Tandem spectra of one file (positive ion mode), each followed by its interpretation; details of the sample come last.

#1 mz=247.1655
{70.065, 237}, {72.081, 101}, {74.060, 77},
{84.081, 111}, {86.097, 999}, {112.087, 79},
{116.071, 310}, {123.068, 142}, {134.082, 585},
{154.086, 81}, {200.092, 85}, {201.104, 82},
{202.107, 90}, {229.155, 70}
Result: Ion formula C11H23N2O4+; adduct and structure open. Observed at 0.9 min.
Fragment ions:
- 70.065 = C4H8N+
- 72.081 = C4H10N+
- 74.060 = C3H8NO+
- 84.081 = C5H10N+
- 86.097 = C5H12N+
- 116.071 = C5H10NO2+
- 123.068 = C7H9NO+•
- 134.082 = C5H12NO3+
- 154.086 = C8H12NO2+ loss of C3H11NO2
- 202.107 = C9H16NO4+ loss of C2H7N
- 229.155 = C11H21N2O3+ loss of H2O

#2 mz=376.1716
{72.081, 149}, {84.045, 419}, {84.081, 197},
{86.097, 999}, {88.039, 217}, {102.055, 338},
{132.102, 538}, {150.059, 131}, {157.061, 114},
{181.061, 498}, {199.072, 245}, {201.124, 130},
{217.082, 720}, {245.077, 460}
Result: Likely formula C15H25N3O8 ([M+H]+, ion C15H26N3O8+). Observed at 0.9 min.
Fragment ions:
- 72.081 = C4H10N+
- 84.045 = C4H6NO+
- 84.081 = C5H10N+
- 86.097 = C5H12N+
- 88.039 = C3H6NO2+
- 102.055 = C4H8NO2+
- 132.102 = C6H14NO2+
- 157.061 = C6H9N2O3+
- 181.061 = C8H9N2O3+
- 199.072 = C8H11N2O4+
- 201.124 = C9H17N2O3+
- 217.082 = C8H13N2O5+
- 245.077 = C9H13N2O6+
Candidates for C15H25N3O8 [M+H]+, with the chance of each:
- Asp-Glu-Leu, CC(C)CC(NC(=O)C(CCC(=O)O)NC(=O)C(N)CC(=O)O)C(=O)O (0.10)
- Asp-Glu-Ile, CCC(C)C(NC(=O)C(CCC(=O)O)NC(=O)C(N)CC(=O)O)C(=O)O (0.07)
- Glu-Asp-Ile, CCC(C)C(NC(=O)C(CC(=O)O)NC(=O)C(N)CCC(=O)O)C(=O)O (0.04)
- not listed (0.79)

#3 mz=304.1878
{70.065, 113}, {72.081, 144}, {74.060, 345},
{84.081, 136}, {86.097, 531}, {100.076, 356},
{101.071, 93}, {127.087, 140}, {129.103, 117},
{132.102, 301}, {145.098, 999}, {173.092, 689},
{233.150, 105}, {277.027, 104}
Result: Likely formula C13H25N3O5 ([M+H]+, ion C13H26N3O5+). Observed at 1.0 min.
Fragment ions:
- 70.065 = C4H8N+
- 72.081 = C4H10N+
- 74.060 = C3H8NO+
- 84.081 = C5H10N+
- 86.097 = C5H12N+
- 100.076 = C5H10NO+
- 101.071 = C4H9N2O+
- 127.087 = C6H11N2O+
- 129.103 = C6H13N2O+
- 132.102 = C6H14NO2+
- 145.098 = C6H13N2O2+
- 173.092 = C7H13N2O3+
- 233.150 = C10H21N2O4+ loss of C3H5NO
Candidates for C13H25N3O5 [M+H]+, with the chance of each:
- Thr-Ala-Ile, CCC(C)C(NC(=O)C(C)NC(=O)C(N)C(C)O)C(=O)O (0.09)
- Thr-Ala-Leu, CC(C)CC(NC(=O)C(C)NC(=O)C(N)C(C)O)C(=O)O (0.05)
- Ala-Thr-Ile, CCC(C)C(NC(=O)C(NC(=O)C(C)N)C(C)O)C(=O)O (0.03)
- not listed (0.83)

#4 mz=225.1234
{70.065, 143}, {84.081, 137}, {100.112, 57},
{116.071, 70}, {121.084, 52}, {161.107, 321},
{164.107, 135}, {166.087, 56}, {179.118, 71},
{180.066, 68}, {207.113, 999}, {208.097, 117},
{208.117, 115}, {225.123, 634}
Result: Likely formula C11H16N2O3 ([M+H]+, ion C11H17N2O3+). Observed at 1.0 min.
Fragment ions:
- 70.065 = C4H8N+
- 84.081 = C5H10N+
- 100.112 = C6H14N+
- 116.071 = C5H10NO2+
- 161.107 = C10H13N2+ loss of CH2O2 + H2O
- 164.107 = C10H14NO+ loss of CH3NO2
- 166.087 = C9H12NO2+ loss of C2H5NO
- 179.118 = C10H15N2O+ loss of CH2O2
- 180.066 = C9H10NO3+ loss of C2H7N
- 207.113 = C11H15N2O2+ loss of H2O
- 208.097 = C11H14NO3+ loss of NH3
- 225.123 = C11H17N2O3+ precursor

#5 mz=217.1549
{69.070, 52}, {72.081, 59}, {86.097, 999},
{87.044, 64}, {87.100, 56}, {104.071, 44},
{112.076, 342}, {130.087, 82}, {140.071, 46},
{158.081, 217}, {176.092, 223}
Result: Likely formula C10H20N2O3 ([M+H]+, ion C10H21N2O3+). Observed at 1.0 min.
Fragment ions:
- 69.070 = C5H9+
- 72.081 = C4H10N+
- 86.097 = C5H12N+
- 87.044 = C4H7O2+
- 104.071 = C4H10NO2+
- 112.076 = C6H10NO+
- 130.087 = C6H12NO2+ loss of C4H9NO
- 140.071 = C7H10NO2+ loss of C3H11NO
- 158.081 = C7H12NO3+ loss of C3H9N

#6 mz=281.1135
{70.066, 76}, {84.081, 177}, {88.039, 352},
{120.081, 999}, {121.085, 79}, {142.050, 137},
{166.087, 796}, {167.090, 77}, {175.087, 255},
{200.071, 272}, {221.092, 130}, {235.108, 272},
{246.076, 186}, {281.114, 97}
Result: Neutral formula C13H16N2O5 ([M+H]+); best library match Asp-Phe, SMILES c1cccc(CC(NC(=O)C(N)CC(=O)O)C(=O)O)c1. Stereochemistry is not determined. Observed at 1.0 min.
Fragment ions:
- 88.039 = C3H6NO2+
- 120.081 = C8H10N+ phenylalanine immonium
- 166.087 = C9H12NO2+ from *NC(Cc1ccccc1)C(=O)O
- 175.087 = C10H11N2O+
- 200.071 = C12H10NO2+ loss of CH7NO3
- 221.092 = C11H13N2O3+ from *C(N)C(=O)NC(Cc1ccccc1)C(=O)O
- 235.108 = C12H15N2O3+ loss of CH2O2
- 246.076 = C13H12NO4+ loss of H2O + NH3
- 281.114 = C13H17N2O5+ precursor

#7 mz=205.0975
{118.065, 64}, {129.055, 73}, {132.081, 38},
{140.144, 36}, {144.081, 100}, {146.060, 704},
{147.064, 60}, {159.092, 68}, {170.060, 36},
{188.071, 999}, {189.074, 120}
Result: Tryptophan, C11H12N2O2, [M+H]+, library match (level 2). SMILES NC(Cc1c[nH]c2ccccc12)C(=O)O The isomer O=C(O)CNCc1c[nH]c2ccccc12 fits about as well. Observed at 1.1 min.
Fragment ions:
- 118.065 = C8H8N+ loss of C3H5NO2
- 132.081 = C9H10N+ loss of C2H3NO2
- 144.081 = C10H10N+ loss of CH3NO2
- 146.060 = C9H8NO+ loss of C2H5NO
- 159.092 = C10H11N2+ loss of CH2O2
- 170.060 = C11H8NO+ loss of H2O + NH3
- 188.071 = C11H10NO2+ loss of NH3

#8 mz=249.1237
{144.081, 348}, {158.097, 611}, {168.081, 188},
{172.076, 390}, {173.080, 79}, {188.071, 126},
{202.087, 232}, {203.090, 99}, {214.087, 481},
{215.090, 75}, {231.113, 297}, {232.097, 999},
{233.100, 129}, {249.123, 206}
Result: Likely formula C13H16N2O3 ([M+H]+, ion C13H17N2O3+). Observed at 1.2 min.
Fragment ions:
- 144.081 = C10H10N+
- 158.097 = C11H12N+ loss of C2H5NO3
- 168.081 = C12H10N+ loss of CH7NO3
- 172.076 = C11H10NO+ loss of C2H7NO2
- 188.071 = C11H10NO2+ loss of C2H7NO
- 202.087 = C12H12NO2+ loss of CH5NO
- 214.087 = C13H12NO2+ loss of H2O + NH3
- 231.113 = C13H15N2O2+ loss of H2O
- 232.097 = C13H14NO3+ loss of NH3
- 249.123 = C13H17N2O3+ precursor
Candidates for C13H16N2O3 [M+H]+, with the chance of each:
- 2-amino-3-[2-(2-hydroxyethyl)-1H-indol-3-yl]propanoic acid, NC(Cc1c(CCO)[nH]c2ccccc12)C(=O)O (0.19)
- NC(CC12OCCC1Nc1ccccc12)C(=O)O (0.03)
- NC(CC12CCOC1Nc1ccccc12)C(=O)O (0.03)
- not listed (0.75)

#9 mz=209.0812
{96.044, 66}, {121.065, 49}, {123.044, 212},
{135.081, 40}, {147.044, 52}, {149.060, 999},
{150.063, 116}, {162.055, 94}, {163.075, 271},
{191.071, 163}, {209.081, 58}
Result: Ion formula C11H13O4+; adduct and structure open. Observed at 1.3 min.
Fragment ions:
- 121.065 = C8H9O+ loss of C3H4O3
- 123.044 = C7H7O2+ loss of C4H6O2
- 147.044 = C9H7O2+ loss of C2H6O2
- 149.060 = C9H9O2+ loss of C2H4O2
- 163.075 = C10H11O2+ loss of CH2O2
- 191.071 = C11H11O3+ loss of H2O
- 209.081 = C11H13O4+ precursor

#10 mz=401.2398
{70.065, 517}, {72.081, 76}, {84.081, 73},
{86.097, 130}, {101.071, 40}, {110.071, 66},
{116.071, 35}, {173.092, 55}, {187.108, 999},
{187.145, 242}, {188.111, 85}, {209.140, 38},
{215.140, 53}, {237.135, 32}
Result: Likely formula C18H32N4O6 ([M+H]+, ion C18H33N4O6+). Observed at 1.3 min.
Fragment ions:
- 70.065 = C4H8N+
- 72.081 = C4H10N+
- 84.081 = C5H10N+
- 86.097 = C5H12N+
- 110.071 = C5H8N3+
- 173.092 = C7H13N2O3+
- 187.108 = C8H15N2O3+
- 187.145 = C9H19N2O2+
- 215.140 = C10H19N2O3+
Candidates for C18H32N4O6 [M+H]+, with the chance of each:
- CCC(C)C(NC(=O)C(N)C(C)O)C(=O)N1CCCC1C(=O)NC(C)C(=O)O (in silico) (0.08)
- CC(C)CC(NC(=O)C(N)C(C)O)C(=O)N1CCCC1C(=O)NC(C)C(=O)O (in silico) (0.06)
- not listed (0.86)

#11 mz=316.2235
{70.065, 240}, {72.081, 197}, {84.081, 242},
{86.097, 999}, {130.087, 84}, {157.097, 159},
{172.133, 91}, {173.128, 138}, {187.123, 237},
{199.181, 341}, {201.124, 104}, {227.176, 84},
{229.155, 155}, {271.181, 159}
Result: Likely formula C15H29N3O4 ([M+H]+, ion C15H30N3O4+). Observed at 1.3 min.
Fragment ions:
- 70.065 = C4H8N+
- 72.081 = C4H10N+
- 84.081 = C5H10N+
- 86.097 = C5H12N+
- 130.087 = C6H12NO2+
- 157.097 = C7H13N2O2+
- 172.133 = C9H18NO2+
- 173.128 = C8H17N2O2+
- 187.123 = C12H15N2+
- 199.181 = C11H23N2O+
- 201.124 = C9H17N2O3+
- 227.176 = C12H23N2O2+ loss of C3H7NO2
- 229.155 = C11H21N2O3+ loss of C4H9NO
Candidates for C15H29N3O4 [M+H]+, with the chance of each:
- Leu-Leu-Ala, CC(C)CC(N)C(=O)NC(CC(C)C)C(=O)NC(C)C(=O)O (0.06)
- Leu-Ala-Ile, CCC(C)C(NC(=O)C(C)NC(=O)C(N)CC(C)C)C(=O)O (0.04)
- not listed (0.90)

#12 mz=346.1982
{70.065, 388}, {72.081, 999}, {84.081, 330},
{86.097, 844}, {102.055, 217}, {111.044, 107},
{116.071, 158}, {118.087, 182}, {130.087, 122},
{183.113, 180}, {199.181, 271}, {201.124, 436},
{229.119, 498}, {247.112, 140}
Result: Likely formula C15H27N3O6 ([M+H]+, ion C15H28N3O6+). Observed at 1.3 min.
Fragment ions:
- 70.065 = C4H8N+
- 72.081 = C4H10N+
- 84.081 = C5H10N+
- 86.097 = C5H12N+
- 102.055 = C4H8NO2+
- 111.044 = C6H7O2+
- 116.071 = C5H10NO2+
- 118.087 = C5H12NO2+
- 130.087 = C6H12NO2+
- 183.113 = C9H15N2O2+
- 199.181 = C11H23N2O+
- 201.124 = C9H17N2O3+
- 229.119 = C10H17N2O4+

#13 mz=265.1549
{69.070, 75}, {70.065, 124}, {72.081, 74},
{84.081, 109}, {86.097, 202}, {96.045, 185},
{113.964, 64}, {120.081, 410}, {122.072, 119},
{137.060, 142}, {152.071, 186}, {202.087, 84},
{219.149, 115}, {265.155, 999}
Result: Ion formula C14H21N2O3+; adduct and structure open. Class: Carboxylic acids and derivatives. Observed at 1.4 min.
Fragment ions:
- 69.070 = C5H9+
- 70.065 = C4H8N+
- 72.081 = C4H10N+
- 84.081 = C5H10N+
- 86.097 = C5H12N+
- 96.045 = C5H6NO+
- 120.081 = C8H10N+
- 137.060 = C8H9O2+
- 152.071 = C8H10NO2+
- 202.087 = C12H12NO2+ loss of C2H9NO
- 219.149 = C13H19N2O+ loss of CH2O2
- 265.155 = C14H21N2O3+ precursor

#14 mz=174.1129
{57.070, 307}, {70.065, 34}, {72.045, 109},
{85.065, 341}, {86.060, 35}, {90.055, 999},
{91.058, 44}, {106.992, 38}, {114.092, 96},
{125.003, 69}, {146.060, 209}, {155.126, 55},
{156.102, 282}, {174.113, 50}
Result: Likely formula C8H15NO3 ([M+H]+, ion C8H16NO3+). Observed at 1.4 min.
Fragment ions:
- 57.070 = C4H9+
- 72.045 = C3H6NO+
- 85.065 = C5H9O+ loss of C3H7NO2
- 90.055 = C3H8NO2+ loss of C5H8O
- 114.092 = C6H12NO+ loss of C2H4O2
- 156.102 = C8H14NO2+ loss of H2O
- 174.113 = C8H16NO3+ precursor
Candidates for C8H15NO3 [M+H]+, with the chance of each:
- isovalerylalanine, CC(C)CC(=O)NC(C)C(=O)O (0.12)
- 2-(pentanoylamino)propanoic acid, CCCCC(=O)NC(C)C(=O)O (in silico) (0.03)
- not listed (0.85)

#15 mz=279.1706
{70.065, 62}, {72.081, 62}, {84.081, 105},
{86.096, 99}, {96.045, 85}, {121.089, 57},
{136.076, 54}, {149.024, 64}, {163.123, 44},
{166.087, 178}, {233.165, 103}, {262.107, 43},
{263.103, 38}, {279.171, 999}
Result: Likely formula C15H22N2O3 ([M+H]+, ion C15H23N2O3+). Class: Carboxylic acids and derivatives. Observed at 1.5 min.
Fragment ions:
- 70.065 = C4H8N+
- 72.081 = C4H10N+
- 84.081 = C5H10N+
- 86.096 = C5H12N+
- 96.045 = C5H6NO+
- 121.089 = C8H11N+•
- 136.076 = C8H10NO+
- 149.024 = C8H5O3+
- 163.123 = C10H15N2+
- 166.087 = C9H12NO2+
- 233.165 = C14H21N2O+ loss of CH2O2
- 279.171 = C15H23N2O3+ precursor
Candidates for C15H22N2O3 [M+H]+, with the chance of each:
- H-Leu-Phe-OH, CC(C)CC(N)C(=O)NC(Cc1ccccc1)C(=O)O (0.07)
- H-Ile-Phe, CCC(C)C(N)C(=O)NC(Cc1ccccc1)C(=O)O (0.04)
- not listed (0.89)

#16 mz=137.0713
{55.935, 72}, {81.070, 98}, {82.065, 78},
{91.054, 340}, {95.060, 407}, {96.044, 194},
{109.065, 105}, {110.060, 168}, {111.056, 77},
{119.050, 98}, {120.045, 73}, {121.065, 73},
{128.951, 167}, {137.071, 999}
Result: Ion formula C7H9N2O+; adduct and structure open. Observed at 1.5 min.
Fragment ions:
- 81.070 = C6H9+ loss of CN2O
- 82.065 = C5H8N+ loss of C2HNO
- 95.060 = C5H7N2+ loss of C2H2O
- 96.044 = C5H6NO+ loss of C2H3N
- 110.060 = C6H8NO+ loss of HCN
- 111.056 = C5H7N2O+ loss of C2H2
- 120.045 = C7H6NO+ loss of NH3
- 137.071 = C7H9N2O+ precursor

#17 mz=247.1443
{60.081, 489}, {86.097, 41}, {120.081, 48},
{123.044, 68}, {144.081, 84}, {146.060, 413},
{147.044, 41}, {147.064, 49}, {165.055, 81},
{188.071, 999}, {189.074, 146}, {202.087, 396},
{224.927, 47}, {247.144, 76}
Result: C14H18N2O2, [M+H]+: Hypaphorine or an isomer (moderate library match). C[N+](C)(C)C(Cc1c[nH]c2ccccc12)C(=O)[O-]. Observed at 1.5 min.
Fragment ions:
- 60.081 = C3H10N+
- 144.081 = C10H10N+
- 146.060 = C9H8NO+
- 188.071 = C11H10NO2+ loss of C3H9N
- 247.144 = C14H19N2O2+ precursor

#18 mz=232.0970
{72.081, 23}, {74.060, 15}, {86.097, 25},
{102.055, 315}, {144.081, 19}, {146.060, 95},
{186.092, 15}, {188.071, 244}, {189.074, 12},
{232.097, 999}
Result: Ion formula C13H14NO3+; adduct and structure open. Observed at 1.5 min.
Fragment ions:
- 74.060 = C3H8NO+
- 102.055 = C4H8NO2+
- 144.081 = C10H10N+ loss of C3H4O3
- 146.060 = C9H8NO+ loss of C4H6O2
- 186.092 = C12H12NO+ loss of CH2O2
- 188.071 = C11H10NO2+ loss of C2H4O
- 232.097 = C13H14NO3+ precursor

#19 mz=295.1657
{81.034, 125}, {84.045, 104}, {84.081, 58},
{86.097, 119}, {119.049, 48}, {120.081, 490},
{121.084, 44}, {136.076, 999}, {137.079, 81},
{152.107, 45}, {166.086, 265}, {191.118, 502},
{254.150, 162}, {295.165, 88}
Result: C15H22N2O4, [M+H]+: H-Tyr-Leu-OH or an isomer (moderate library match). CC(C)CC(NC(=O)C(N)Cc1ccc(O)cc1)C(=O)O. Observed at 1.6 min.
Fragment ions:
- 84.045 = C4H6NO+
- 84.081 = C5H10N+
- 86.097 = C5H12N+
- 119.049 = C8H7O+
- 120.081 = C8H10N+
- 136.076 = C8H10NO+
- 166.086 = C9H12NO2+
- 295.165 = C15H23N2O4+ precursor

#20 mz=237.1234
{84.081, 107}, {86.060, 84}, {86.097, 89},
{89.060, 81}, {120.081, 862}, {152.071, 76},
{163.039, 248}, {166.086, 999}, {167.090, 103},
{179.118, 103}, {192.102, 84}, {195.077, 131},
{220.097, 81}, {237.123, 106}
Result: Likely formula C12H16N2O3 ([M+H]+, ion C12H17N2O3+). Observed at 1.7 min.
Fragment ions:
- 84.081 = C5H10N+
- 86.060 = C4H8NO+
- 86.097 = C5H12N+
- 120.081 = C8H10N+
- 152.071 = C8H10NO2+ loss of C4H7NO
- 163.039 = C9H7O3+ loss of C3H10N2
- 166.086 = C9H12NO2+ loss of C3H5NO
- 179.118 = C10H15N2O+ loss of C2H2O2
- 192.102 = C11H14NO2+ loss of CH3NO
- 195.077 = C9H11N2O3+ loss of C3H6
- 220.097 = C12H14NO3+ loss of NH3
- 237.123 = C12H17N2O3+ precursor
Candidates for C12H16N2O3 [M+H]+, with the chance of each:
- Ala-phe, CC(N)C(=O)NC(Cc1ccccc1)C(=O)O (0.25)
- beta-Ala-Phe, NCCC(=O)NC(Cc1ccccc1)C(=O)O (0.05)
- not listed (0.70)

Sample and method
Organism: Homo sapiens
Acquired on: Q Exactive
Preparation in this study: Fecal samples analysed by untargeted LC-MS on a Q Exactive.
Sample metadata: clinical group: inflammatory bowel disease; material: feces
Dataset: IBD Stool Samples Metabolomics
Tags: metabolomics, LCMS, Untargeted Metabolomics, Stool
